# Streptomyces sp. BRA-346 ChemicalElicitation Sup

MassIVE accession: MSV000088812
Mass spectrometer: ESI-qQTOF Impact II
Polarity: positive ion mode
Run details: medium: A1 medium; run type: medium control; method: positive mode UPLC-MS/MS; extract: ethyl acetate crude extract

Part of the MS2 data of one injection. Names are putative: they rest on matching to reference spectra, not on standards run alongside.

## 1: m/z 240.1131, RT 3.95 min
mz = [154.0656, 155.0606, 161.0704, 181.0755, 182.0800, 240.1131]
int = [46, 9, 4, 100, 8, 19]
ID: Unassigned.

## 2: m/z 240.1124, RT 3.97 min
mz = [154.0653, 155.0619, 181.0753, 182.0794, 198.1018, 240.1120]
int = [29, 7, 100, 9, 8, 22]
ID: Likely formula C14H13N3O ([M+H]+, ion C14H14N3O+). (p = 0.99).
Candidates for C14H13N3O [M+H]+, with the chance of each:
CC(=O)NCc1nccc2c1[nH]c1ccccc12 (in silico) (0.17)
N-[3-(5-cyano-1H-indol-3-yl)prop-2-enyl]acetamide, CC(=O)NCC=Cc1c[nH]c2ccc(C#N)cc12 (0.04)
not listed (0.79)

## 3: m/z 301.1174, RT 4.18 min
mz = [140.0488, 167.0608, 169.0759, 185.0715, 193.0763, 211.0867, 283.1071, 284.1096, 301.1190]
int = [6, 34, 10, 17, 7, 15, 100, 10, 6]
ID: No annotation.

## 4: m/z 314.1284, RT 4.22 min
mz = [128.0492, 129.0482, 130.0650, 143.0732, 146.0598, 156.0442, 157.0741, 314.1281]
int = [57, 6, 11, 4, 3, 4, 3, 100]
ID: Likely formula C20H15N3O ([M+H]+, ion C20H16N3O+). (p = 0.98).
Candidates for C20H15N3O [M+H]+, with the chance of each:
N-(quinolin-2-ylmethyl)quinoline-4-carboxamide, O=C(NCc1ccc2ccccc2n1)c1ccnc2ccccc12 (0.22)
not listed (0.78)

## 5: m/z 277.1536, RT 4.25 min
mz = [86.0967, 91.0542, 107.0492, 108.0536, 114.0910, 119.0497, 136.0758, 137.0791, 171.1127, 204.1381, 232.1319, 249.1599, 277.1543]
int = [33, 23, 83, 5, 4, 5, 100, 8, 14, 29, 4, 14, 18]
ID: Level 2: Cyclo(Tyr-Leu) | C15H20N2O3 | [M+H]+ | CC(C)CC1NC(=O)C(Cc2ccc(O)cc2)NC1=O A positional isomer or stereoisomer could give the same spectrum.

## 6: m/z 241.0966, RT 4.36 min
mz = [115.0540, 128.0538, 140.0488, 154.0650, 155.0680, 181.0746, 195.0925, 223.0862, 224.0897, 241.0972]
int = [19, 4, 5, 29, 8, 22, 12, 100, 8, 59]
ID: Level 3: C14H12N2O2 | [M+H]+ | 3-(9H-pyrido(3,4-b)indol-1-yl)propanoic acid or isomer | O=C(O)CCc1nccc2c1[nH]c1ccccc12

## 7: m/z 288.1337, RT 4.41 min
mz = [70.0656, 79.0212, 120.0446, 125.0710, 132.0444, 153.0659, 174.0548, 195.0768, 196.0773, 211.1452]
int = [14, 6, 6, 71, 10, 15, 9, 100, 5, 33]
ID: Composition C15H18N3O3+; not identified further. (p = 1.00)

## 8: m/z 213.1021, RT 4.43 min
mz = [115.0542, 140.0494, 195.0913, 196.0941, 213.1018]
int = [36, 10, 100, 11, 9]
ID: Likely formula C13H12N2O ([M+H]+, ion C13H13N2O+). (p = 0.98).
Candidates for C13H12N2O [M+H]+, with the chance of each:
Cordysinin C, CC(O)c1nccc2c1[nH]c1ccccc12 (0.49)
2-(9H-beta-Carbolin-1-yl)ethanol, OCCc1nccc2c1[nH]c1ccccc12 (0.07)
2-(1H-perimidin-2-yl)ethanol, OCCC1=Nc2cccc3cccc(c23)N1 (0.06)
1-(1H-perimidin-2-yl)ethanol, CC(O)C1=Nc2cccc3cccc(c23)N1 (0.05)
not listed (0.33)

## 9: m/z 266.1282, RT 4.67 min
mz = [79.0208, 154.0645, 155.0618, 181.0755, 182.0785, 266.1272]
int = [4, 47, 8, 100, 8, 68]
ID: Likely formula C16H15N3O ([M+H]+, ion C16H16N3O+). (p = 0.97)

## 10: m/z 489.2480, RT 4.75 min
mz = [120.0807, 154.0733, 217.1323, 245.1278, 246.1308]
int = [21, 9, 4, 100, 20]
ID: Composition C28H33N4O4+; not identified further. (p = 1.00)

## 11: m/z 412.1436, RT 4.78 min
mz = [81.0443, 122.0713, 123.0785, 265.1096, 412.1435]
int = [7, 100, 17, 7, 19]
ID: No annotation.

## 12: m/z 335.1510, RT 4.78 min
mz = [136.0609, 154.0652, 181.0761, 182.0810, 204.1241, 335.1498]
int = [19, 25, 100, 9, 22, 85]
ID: Not annotated.

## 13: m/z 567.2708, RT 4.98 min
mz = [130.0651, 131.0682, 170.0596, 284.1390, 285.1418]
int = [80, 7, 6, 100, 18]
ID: Composition C32H35N6O4+; not identified further. (p = 1.00)

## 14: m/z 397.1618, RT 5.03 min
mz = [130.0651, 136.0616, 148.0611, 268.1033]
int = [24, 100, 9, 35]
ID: Likely formula C19H20N6O4 ([M+H]+, ion C19H21N6O4+). (p = 1.00).
Candidates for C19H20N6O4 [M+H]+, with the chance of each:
OCC1OC(n2cnc3c(NCc4c[nH]c5ccccc45)ncnc32)C(O)C1O (in silico) (0.22)
not listed (0.78)

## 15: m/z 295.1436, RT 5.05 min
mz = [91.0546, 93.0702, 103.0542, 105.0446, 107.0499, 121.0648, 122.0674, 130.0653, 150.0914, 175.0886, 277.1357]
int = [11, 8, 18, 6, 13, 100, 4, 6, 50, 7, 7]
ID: Likely formula C18H18N2O2 ([M+H]+, ion C18H19N2O2+). (p = 0.91).
Candidates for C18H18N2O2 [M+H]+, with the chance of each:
O=C(CNCCc1ccc(O)cc1)c1c[nH]c2ccccc12 (in silico) (0.22)
not listed (0.78)

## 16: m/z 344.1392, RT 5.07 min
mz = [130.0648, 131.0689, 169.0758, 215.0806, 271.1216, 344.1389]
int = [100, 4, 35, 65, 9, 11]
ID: Likely formula C21H17N3O2 ([M+H]+, ion C21H18N3O2+). (p = 0.93).
Candidates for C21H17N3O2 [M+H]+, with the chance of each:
O=C(O)C1Cc2c([nH]c3ccccc23)C(c2ccnc3ccccc23)N1 (0.30)
O=C(O)C1Cc2c([nH]c3ccccc23)C(c2ccc3ccccc3n2)N1 (0.12)
O=C(O)C1Cc2c([nH]c3ccccc23)C(c2cccc3cccnc23)N1 (0.08)
not listed (0.50)

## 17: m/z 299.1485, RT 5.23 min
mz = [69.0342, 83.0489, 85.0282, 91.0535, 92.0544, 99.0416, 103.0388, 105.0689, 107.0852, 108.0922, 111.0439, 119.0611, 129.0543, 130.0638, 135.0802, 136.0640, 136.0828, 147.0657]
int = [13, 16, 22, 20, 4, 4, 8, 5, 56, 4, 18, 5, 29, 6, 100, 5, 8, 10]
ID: Likely formula C15H22O6 ([M+H]+, ion C15H23O6+). (p = 0.95).
Candidates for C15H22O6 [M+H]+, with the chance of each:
Cc1ccc(C2OCC(O)C(C(O)C(O)CO)O2)cc1C (0.17)
Cc1ccc(C2OC(CO)C(O)C(C(O)CO)O2)cc1C (0.08)
Cc1ccc(C2OCC(O)C(C(O)C(O)CO)O2)c(C)c1 (0.06)
not listed (0.69)

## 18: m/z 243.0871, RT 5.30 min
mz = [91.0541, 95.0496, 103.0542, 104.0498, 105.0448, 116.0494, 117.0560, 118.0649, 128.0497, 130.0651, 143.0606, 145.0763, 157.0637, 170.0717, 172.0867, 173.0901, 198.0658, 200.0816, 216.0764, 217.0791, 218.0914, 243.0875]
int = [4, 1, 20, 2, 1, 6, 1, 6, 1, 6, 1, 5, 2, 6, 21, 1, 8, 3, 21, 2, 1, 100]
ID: [M+H]+ of lumichrome (C12H10N4O2); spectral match. O=c1[nH]c(=O)[nH]c2nc3cc(C)c(C)cc3nc12 No standard was run, so an isomer is possible.
